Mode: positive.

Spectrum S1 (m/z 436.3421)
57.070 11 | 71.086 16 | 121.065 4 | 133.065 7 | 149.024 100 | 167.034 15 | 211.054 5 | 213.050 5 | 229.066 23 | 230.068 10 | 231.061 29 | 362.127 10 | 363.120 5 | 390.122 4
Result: Composition C26H46NO4+; not identified further. Class: Benzene and substituted derivatives. Estimated probability 0.96. Retention time: 130 s.
Peak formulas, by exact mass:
  57.070 C4H9+
  71.086 C5H11+
  121.065 C8H9O+
  133.065 C9H9O+
  149.024 C8H5O3+
  167.034 C8H7O4+
Ranked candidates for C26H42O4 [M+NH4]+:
  0.09 Dinonyl phthalate, CCCCCCCCCOC(=O)c1ccccc1C(=O)OCCCCCCCCC
  0.03 Octyl decyl phthalate, CCCCCCCCCCOC(=O)c1ccccc1C(=O)OCCCCCCCC
  0.03 2-octadecoxycarbonylbenzoic acid, CCCCCCCCCCCCCCCCCCOC(=O)c1ccccc1C(=O)O
  0.85 none of these

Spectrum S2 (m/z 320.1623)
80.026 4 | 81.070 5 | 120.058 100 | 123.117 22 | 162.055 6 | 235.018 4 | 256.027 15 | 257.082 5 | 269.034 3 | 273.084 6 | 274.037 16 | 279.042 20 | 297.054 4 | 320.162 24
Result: Unassigned. Retention time: 109 s.

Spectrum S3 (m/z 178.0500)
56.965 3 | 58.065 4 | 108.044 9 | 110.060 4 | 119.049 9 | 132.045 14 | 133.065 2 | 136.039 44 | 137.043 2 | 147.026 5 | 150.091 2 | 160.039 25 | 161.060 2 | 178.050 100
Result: Composition C9H8NO3+; not identified further. Possibly formed in the source. Estimated probability 1.00. Retention time: 71 s.
Peak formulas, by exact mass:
  108.044 C6H6NO+
  119.049 C8H7O+
  132.045 C8H6NO+
  136.039 C7H6NO2+
  160.039 C9H6NO2+
  178.050 C9H8NO3+ precursor

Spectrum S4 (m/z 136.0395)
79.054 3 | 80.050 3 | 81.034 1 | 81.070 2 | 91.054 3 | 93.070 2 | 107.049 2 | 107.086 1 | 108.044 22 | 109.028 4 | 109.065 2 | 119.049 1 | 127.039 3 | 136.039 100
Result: Composition C7H6NO2+; not identified further. Estimated probability 0.98. Retention time: 79 s.
Peak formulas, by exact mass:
  80.050 C5H6N+
  81.034 C5H5O+
  108.044 C6H6NO+
  109.028 C6H5O2+
  136.039 C7H6NO2+ precursor

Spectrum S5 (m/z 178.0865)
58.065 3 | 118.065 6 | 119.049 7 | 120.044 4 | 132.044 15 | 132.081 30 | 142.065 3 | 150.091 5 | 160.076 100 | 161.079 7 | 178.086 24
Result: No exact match. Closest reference: N-Methylanthranilic Acid, CNc1ccccc1C(=O)O ([M+H]+ 152.0706), shifted by +26.0157 (+C2H2). Formula C10H11NO2, [M+H]+. The link is tentative. Retention time: 104 s.
Peak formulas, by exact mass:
  132.044 C8H6NO+
  132.081 C9H10N+
  142.065 C10H8N+
  160.076 C10H10NO+
  178.086 C10H12NO2+ precursor

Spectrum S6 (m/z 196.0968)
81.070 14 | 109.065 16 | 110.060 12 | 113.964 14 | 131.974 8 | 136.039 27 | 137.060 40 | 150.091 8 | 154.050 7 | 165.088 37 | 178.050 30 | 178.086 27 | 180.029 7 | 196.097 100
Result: Composition C10H14NO3+; not identified further. Estimated probability 0.99. Retention time: 93 s.
Peak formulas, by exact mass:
  81.070 C6H9+
  109.065 C7H9O+
  110.060 C6H8NO+
  136.039 C7H6NO2+
  137.060 C8H9O2+
  150.091 C9H12NO+
  154.050 C7H8NO3+
  178.086 C10H12NO2+
  196.097 C10H14NO3+ precursor

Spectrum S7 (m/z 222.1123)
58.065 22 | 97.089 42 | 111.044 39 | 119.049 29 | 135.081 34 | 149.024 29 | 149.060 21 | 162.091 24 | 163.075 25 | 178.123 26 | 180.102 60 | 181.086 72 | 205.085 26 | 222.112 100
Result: Composition C12H16NO3+; not identified further. Estimated probability 1.00. Retention time: 96 s.
Peak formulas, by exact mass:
  58.065 C3H8N+
  111.044 C6H7O2+
  119.049 C8H7O+
  135.081 C9H11O+
  149.024 C8H5O3+
  149.060 C9H9O2+
  162.091 C10H12NO+
  163.075 C10H11O2+
  178.123 C11H16NO+
  180.102 C10H14NO2+
  181.086 C10H13O3+
  205.085 C12H13O3+
  222.112 C12H16NO3+ precursor

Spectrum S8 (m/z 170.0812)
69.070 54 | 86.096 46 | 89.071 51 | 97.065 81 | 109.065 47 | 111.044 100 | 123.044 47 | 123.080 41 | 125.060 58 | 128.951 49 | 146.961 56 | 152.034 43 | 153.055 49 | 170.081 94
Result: Composition C8H12NO3+; not identified further. Estimated probability 1.00. Retention time: 73 s.
Peak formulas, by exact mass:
  69.070 C5H9+
  86.096 C5H12N+
  97.065 C6H9O+
  109.065 C7H9O+
  111.044 C6H7O2+
  123.044 C7H7O2+
  125.060 C7H9O2+
  153.055 C8H9O3+
  170.081 C8H12NO3+ precursor

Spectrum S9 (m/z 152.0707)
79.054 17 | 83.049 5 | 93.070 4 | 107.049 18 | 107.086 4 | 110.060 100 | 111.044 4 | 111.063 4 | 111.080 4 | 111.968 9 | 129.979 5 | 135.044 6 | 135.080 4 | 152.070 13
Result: Composition C8H10NO2+; not identified further. Estimated probability 1.00. Retention time: 116 s.
Peak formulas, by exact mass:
  79.054 C6H7+
  83.049 C5H7O+
  93.070 C7H9+
  107.049 C7H7O+
  110.060 C6H8NO+
  135.044 C8H7O2+
  152.070 C8H10NO2+ precursor

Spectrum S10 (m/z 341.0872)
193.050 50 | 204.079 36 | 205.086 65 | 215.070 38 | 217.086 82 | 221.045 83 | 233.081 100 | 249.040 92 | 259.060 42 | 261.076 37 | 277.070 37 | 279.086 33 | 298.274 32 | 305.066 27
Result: Composition C15H17O9+; not identified further. Estimated probability 1.00. Retention time: 115 s.
Peak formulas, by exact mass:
  193.050 C10H9O4+
  204.079 C12H12O3+•
  205.086 C12H13O3+
  215.070 C13H11O3+
  217.086 C13H13O3+
  221.045 C11H9O5+
  233.081 C13H13O4+
  249.040 C12H9O6+
  259.060 C14H11O5+
  261.076 C14H13O5+
  277.070 C14H13O6+
  279.086 C14H15O6+
  305.066 C15H13O7+

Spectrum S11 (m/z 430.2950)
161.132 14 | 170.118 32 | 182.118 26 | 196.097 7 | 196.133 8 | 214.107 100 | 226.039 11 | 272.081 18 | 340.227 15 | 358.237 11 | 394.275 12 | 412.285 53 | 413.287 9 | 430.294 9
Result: C26H39NO4, [M+H]+, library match (level 2). SMILES CCC(C)c1c(O)c(C(=O)C2C3C(C)CC(C)CC3C=CC2C2(C)OC2C)c(O)n1C. Retention time: 83 s.
Peak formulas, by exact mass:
  161.132 C12H17+
  170.118 C9H16NO2+ (piece *c1c(O)c(C(C)CC)n(C)c1O)
  182.118 C10H16NO2+
  196.097 C10H14NO3+ (piece *C(=O)c1c(O)c(C(C)CC)n(C)c1O)
  196.133 C11H18NO2+
  214.107 C10H16NO4+
  340.227 C22H30NO2+
  358.237 C22H32NO3+ (piece *C1C=CC2CC(C)CC(C)C2C1C(=O)c1c(O)c(C(C)CC)n(C)c1O)
  394.275 C26H36NO2+
  412.285 C26H38NO3+
  430.294 C26H40NO4+ precursor

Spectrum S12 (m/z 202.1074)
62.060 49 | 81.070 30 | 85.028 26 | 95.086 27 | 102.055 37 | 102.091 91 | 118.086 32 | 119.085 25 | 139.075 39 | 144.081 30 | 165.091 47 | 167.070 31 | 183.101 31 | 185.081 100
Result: Composition C9H16NO4+; not identified further. Estimated probability 0.99. Retention time: 124 s.
Peak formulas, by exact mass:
  81.070 C6H9+
  85.028 C4H5O2+
  95.086 C7H11+
  139.075 C8H11O2+
  167.070 C9H11O3+
  185.081 C9H13O4+

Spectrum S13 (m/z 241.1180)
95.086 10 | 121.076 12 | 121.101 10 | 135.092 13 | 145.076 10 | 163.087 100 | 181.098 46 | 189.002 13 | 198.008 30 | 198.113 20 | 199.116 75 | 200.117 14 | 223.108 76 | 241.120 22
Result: Ion C11H17N2O4+, likely [M+H]+ of C11H16N2O4; structure open. Estimated probability 0.96. Retention time: 72 s.
Peak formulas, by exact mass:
  95.086 C7H11+
  121.076 C7H9N2+
  121.101 C9H13+
  135.092 C8H11N2+
  145.076 C9H9N2+
  163.087 C9H11N2O+
  181.098 C9H13N2O2+
  198.113 C10H16NO3+
  223.108 C11H15N2O3+
  241.120 C11H17N2O4+ precursor

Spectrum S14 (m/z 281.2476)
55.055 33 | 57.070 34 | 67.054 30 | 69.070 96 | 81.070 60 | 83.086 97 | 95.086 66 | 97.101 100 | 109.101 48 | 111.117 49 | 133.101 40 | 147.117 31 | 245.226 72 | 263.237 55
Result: FA 18:2, C18H32O2, [M+H]+ (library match). The chain is known only by its carbons and double bonds. Retention time: 87 s.
Peak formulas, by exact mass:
  57.070 C4H9+
  67.054 C5H7+
  69.070 C5H9+
  81.070 C6H9+
  83.086 C6H11+
  95.086 C7H11+
  97.101 C7H13+
  109.101 C8H13+
  111.117 C8H15+
  133.101 C10H13+
  147.117 C11H15+
  245.226 C18H29+
  263.237 C18H31O+

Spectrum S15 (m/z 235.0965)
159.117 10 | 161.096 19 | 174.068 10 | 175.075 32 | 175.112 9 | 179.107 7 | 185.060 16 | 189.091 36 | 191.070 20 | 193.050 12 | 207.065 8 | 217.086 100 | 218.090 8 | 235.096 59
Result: Ion C13H15O4+, likely [M+H]+ of C13H14O4; structure open. Estimated probability 0.82. Retention time: 96 s.
Peak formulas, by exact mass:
  161.096 C11H13O+
  175.075 C11H11O2+
  179.107 C11H15O2+
  185.060 C12H9O2+
  189.091 C12H13O2+
  191.070 C11H11O3+
  193.050 C10H9O4+
  207.065 C11H11O4+
  217.086 C13H13O3+
  235.096 C13H15O4+ precursor

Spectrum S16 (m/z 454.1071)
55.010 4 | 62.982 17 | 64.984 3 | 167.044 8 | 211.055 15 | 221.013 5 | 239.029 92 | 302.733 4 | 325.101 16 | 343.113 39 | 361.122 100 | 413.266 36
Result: Unknown. Retention time: 87 s.

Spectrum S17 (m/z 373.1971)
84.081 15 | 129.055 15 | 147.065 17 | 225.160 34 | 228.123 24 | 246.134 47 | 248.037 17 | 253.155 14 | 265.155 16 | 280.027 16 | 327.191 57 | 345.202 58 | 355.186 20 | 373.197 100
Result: Composition C17H29N2O7+; not identified further. Estimated probability 0.99. Retention time: 125 s.
Peak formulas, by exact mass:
  84.081 C5H10N+
  129.055 C6H9O3+
  147.065 C6H11O4+
  225.160 C12H21N2O2+
  228.123 C11H18NO4+
  246.134 C11H20NO5+
  253.155 C13H21N2O3+
  265.155 C14H21N2O3+
  327.191 C16H27N2O5+
  345.202 C16H29N2O6+
  355.186 C17H27N2O6+
  373.197 C17H29N2O7+ precursor

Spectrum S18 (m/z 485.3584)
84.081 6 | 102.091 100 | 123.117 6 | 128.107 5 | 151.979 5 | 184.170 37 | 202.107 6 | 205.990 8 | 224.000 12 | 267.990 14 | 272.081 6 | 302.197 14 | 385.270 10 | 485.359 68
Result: Ion C26H49N2O6+, likely [M+H]+ of C26H48N2O6; structure open. Estimated probability 0.95. Retention time: 84 s.
Peak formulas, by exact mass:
  84.081 C5H10N+
  102.091 C5H12NO+
  123.117 C9H15+
  128.107 C7H14NO+
  184.170 C11H22NO+
  202.107 C9H16NO4+
  302.197 C15H28NO5+
  385.270 C20H37N2O5+
  485.359 C26H49N2O6+ precursor
Ranked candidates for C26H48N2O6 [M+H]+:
  0.49 CC1(C)CC(OC(=O)CCC(=O)OC2CC(C)(C)N(CCO)C(C)(C)C2)CC(C)(C)N1CCO
  0.05 CCON1C(C)(C)CC(OC(=O)CCC(=O)OC2CC(C)(C)N(OCC)C(C)(C)C2)CC1(C)C
  0.46 none of these

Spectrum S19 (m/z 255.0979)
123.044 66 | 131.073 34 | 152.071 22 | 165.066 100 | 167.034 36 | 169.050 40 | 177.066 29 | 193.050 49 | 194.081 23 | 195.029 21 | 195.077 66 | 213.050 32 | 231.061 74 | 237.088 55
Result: Composition C11H15N2O5+; not identified further. Estimated probability 0.99. Retention time: 86 s.
Peak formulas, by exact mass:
  123.044 C7H7O2+
  131.073 C9H9N+•
  152.071 C8H10NO2+
  165.066 C8H9N2O2+
  167.034 C8H7O4+
  169.050 C8H9O4+
  177.066 C9H9N2O2+
  193.050 C10H9O4+
  194.081 C10H12NO3+
  195.029 C9H7O5+
  195.077 C9H11N2O3+
  213.050 C8H9N2O5+
  237.088 C11H13N2O4+

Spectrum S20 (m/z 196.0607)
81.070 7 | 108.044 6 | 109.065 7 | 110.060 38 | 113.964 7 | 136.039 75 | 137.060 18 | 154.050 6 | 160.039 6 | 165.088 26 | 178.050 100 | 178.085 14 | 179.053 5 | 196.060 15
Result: Ion C9H10NO4+, likely [M+H]+ of C9H9NO4; structure open. Estimated probability 0.99. Retention time: 85 s.
Peak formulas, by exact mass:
  81.070 C6H9+
  108.044 C6H6NO+
  109.065 C7H9O+
  110.060 C6H8NO+
  136.039 C7H6NO2+
  137.060 C8H9O2+
  154.050 C7H8NO3+
  160.039 C9H6NO2+
  178.050 C9H8NO3+
  196.060 C9H10NO4+ precursor

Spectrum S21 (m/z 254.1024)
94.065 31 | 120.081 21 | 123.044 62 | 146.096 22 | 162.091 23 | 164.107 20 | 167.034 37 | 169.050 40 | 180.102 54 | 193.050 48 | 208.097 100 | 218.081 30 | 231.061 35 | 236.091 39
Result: Composition C12H16NO5+; not identified further. Estimated probability 1.00. Retention time: 102 s.
Peak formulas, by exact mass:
  94.065 C6H8N+
  120.081 C8H10N+
  123.044 C7H7O2+
  146.096 C10H12N+
  162.091 C10H12NO+
  164.107 C10H14NO+
  167.034 C8H7O4+
  169.050 C8H9O4+
  180.102 C10H14NO2+
  193.050 C10H9O4+
  208.097 C11H14NO3+
  218.081 C12H12NO3+
  236.091 C12H14NO4+

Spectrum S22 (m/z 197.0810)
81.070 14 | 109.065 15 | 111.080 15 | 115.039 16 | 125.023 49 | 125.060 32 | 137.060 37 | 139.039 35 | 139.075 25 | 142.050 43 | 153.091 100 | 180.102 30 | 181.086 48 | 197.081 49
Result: Composition C10H13O4+; not identified further. Estimated probability 0.99. Retention time: 94 s.
Peak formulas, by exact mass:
  81.070 C6H9+
  109.065 C7H9O+
  111.080 C7H11O+
  115.039 C5H7O3+
  125.023 C6H5O3+
  125.060 C7H9O2+
  137.060 C8H9O2+
  139.039 C7H7O3+
  139.075 C8H11O2+
  153.091 C9H13O2+
  197.081 C10H13O4+ precursor

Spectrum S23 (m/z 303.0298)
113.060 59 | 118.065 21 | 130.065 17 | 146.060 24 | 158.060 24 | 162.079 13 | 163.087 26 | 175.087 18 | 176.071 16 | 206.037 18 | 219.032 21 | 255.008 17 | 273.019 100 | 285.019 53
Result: Ion C12H13Cl2N2O3+, likely [M+H]+ of C12H12Cl2N2O3; structure open. Estimated probability 0.92. Retention time: 73 s.
Peak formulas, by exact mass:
  113.060 C6H9O2+
  118.065 C8H8N+
  130.065 C9H8N+
  146.060 C9H8NO+
  158.060 C10H8NO+
  162.079 C9H10N2O+•
  163.087 C9H11N2O+
  175.087 C10H11N2O+
  176.071 C10H10NO2+
  206.037 C11H9ClNO+
  219.032 C11H8ClN2O+
  255.008 C11H9Cl2N2O+
  273.019 C11H11Cl2N2O2+
  285.019 C12H11Cl2N2O2+

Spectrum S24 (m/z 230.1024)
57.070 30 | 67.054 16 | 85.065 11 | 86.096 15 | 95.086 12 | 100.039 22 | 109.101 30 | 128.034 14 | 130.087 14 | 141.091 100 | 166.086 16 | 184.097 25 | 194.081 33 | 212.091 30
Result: Ion C10H16NO5+, likely [M+H]+ of C10H15NO5; structure open. Estimated probability 0.80. Retention time: 120 s.
Peak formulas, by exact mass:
  57.070 C4H9+
  67.054 C5H7+
  85.065 C5H9O+
  86.096 C5H12N+
  95.086 C7H11+
  100.039 C4H6NO2+
  109.101 C8H13+
  128.034 C5H6NO3+
  130.087 C6H12NO2+
  141.091 C8H13O2+
  166.086 C9H12NO2+
  184.097 C9H14NO3+
  194.081 C10H12NO3+
  212.091 C10H14NO4+

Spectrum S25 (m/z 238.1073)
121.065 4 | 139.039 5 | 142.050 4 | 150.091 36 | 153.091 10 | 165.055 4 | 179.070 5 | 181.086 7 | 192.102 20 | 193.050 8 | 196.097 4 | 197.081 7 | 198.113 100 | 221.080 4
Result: Composition C12H16NO4+; not identified further. Class: Carboxylic acids and derivatives. Estimated probability 1.00. Retention time: 102 s.
Peak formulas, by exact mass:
  139.039 C7H7O3+
  142.050 C6H8NO3+
  150.091 C9H12NO+
  153.091 C9H13O2+
  165.055 C9H9O3+
  179.070 C10H11O3+
  181.086 C10H13O3+
  192.102 C11H14NO2+
  193.050 C10H9O4+
  196.097 C10H14NO3+
  197.081 C10H13O4+
  221.080 C12H13O4+

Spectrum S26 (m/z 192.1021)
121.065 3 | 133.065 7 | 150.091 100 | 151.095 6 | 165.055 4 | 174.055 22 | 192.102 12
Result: Composition C11H14NO2+; not identified further. Estimated probability 0.98. Retention time: 110 s.
Peak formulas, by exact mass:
  133.065 C9H9O+
  150.091 C9H12NO+
  192.102 C11H14NO2+ precursor

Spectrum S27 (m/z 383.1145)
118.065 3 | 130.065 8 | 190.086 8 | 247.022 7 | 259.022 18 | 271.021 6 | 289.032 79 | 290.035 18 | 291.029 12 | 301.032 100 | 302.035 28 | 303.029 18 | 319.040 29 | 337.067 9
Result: Unknown. Retention time: 98 s.

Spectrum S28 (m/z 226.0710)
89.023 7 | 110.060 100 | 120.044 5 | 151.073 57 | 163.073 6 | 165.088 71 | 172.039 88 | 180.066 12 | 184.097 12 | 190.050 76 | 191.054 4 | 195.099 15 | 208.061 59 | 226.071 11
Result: Ion C10H12NO5+, likely [M+H]+ of C10H11NO5; structure open. Estimated probability 0.99. Retention time: 98 s.
Peak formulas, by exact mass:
  89.023 C3H5O3+
  110.060 C6H8NO+
  120.044 C7H6NO+
  172.039 C10H6NO2+
  180.066 C9H10NO3+
  190.050 C10H8NO3+
  208.061 C10H10NO4+
  226.071 C10H12NO5+ precursor
Ranked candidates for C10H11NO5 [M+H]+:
  0.07 O=C(O)CC(O)C(=O)Nc1ccccc1O (in silico)
  0.03 O=C(CC(O)C(=O)O)Nc1ccccc1O (in silico)
  0.90 none of these

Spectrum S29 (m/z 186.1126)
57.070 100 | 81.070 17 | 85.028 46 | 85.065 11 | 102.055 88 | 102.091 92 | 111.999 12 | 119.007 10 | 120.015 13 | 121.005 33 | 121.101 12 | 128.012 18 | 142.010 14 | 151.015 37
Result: Composition C9H16NO3+; not identified further. Estimated probability 0.96. Retention time: 103 s.
Peak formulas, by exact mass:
  57.070 C4H9+
  81.070 C6H9+
  85.028 C4H5O2+
  85.065 C5H9O+
  102.055 C4H8NO2+
  102.091 C5H12NO+

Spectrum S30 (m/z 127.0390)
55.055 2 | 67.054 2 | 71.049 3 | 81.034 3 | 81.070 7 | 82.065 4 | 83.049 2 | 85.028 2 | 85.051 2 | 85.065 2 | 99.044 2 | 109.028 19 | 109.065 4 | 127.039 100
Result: Composition C6H7O3+; not identified further. Estimated probability 1.00. Retention time: 112 s.
Peak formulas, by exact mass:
  55.055 C4H7+
  71.049 C4H7O+
  81.034 C5H5O+
  83.049 C5H7O+
  85.028 C4H5O2+
  99.044 C5H7O2+
  109.028 C6H5O2+
  127.039 C6H7O3+ precursor

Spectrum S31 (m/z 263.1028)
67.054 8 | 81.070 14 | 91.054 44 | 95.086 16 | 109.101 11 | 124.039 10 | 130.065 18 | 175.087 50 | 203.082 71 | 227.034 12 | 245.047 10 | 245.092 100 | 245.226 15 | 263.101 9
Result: Ion C13H15N2O4+, likely [M+H]+ of C13H14N2O4; structure open. Class: Carboxylic acids and derivatives. Estimated probability 0.97. Retention time: 95 s.
Peak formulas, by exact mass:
  67.054 C5H7+
  81.070 C6H9+
  91.054 C7H7+
  95.086 C7H11+
  124.039 C6H6NO2+
  130.065 C9H8N+
  175.087 C10H11N2O+
  203.082 C11H11N2O2+
  245.092 C13H13N2O3+
  263.101 C13H15N2O4+ precursor
Ranked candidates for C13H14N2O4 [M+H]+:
  0.46 O=C(O)CC1NC(=O)C(Cc2ccccc2)NC1=O
  0.54 none of these

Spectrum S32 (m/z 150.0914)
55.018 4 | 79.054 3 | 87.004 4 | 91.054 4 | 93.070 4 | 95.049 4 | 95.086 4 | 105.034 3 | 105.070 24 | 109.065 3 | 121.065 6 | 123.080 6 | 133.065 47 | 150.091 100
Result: Composition C9H12NO+; not identified further. Estimated probability 1.00. Retention time: 124 s.
Peak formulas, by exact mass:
  55.018 C3H3O+
  79.054 C6H7+
  91.054 C7H7+
  93.070 C7H9+
  95.049 C6H7O+
  95.086 C7H11+
  105.034 C7H5O+
  105.070 C8H9+
  109.065 C7H9O+
  121.065 C8H9O+
  123.080 C8H11O+
  133.065 C9H9O+
  150.091 C9H12NO+ precursor

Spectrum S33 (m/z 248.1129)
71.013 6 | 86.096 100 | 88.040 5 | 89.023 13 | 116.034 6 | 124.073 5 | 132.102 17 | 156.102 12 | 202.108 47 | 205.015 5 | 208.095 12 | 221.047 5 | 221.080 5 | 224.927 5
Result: Ion C10H18NO6+, likely [M+H]+ of C10H17NO6; structure open. Estimated probability 0.98. Retention time: 105 s.
Peak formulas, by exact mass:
  71.013 C3H3O2+
  86.096 C5H12N+
  88.040 C3H6NO2+
  89.023 C3H5O3+
  116.034 C4H6NO3+
  132.102 C6H14NO2+
  156.102 C8H14NO2+
  202.108 C9H16NO4+

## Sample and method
Sample origin: Alternaria
Mass spectrometer: Q Exactive
Extract: ethyl acetate
Material: fungal culture extract
Method: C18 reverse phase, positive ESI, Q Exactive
Time: 3 weeks
Dataset: Chemical and Genetic Fungal Diversity
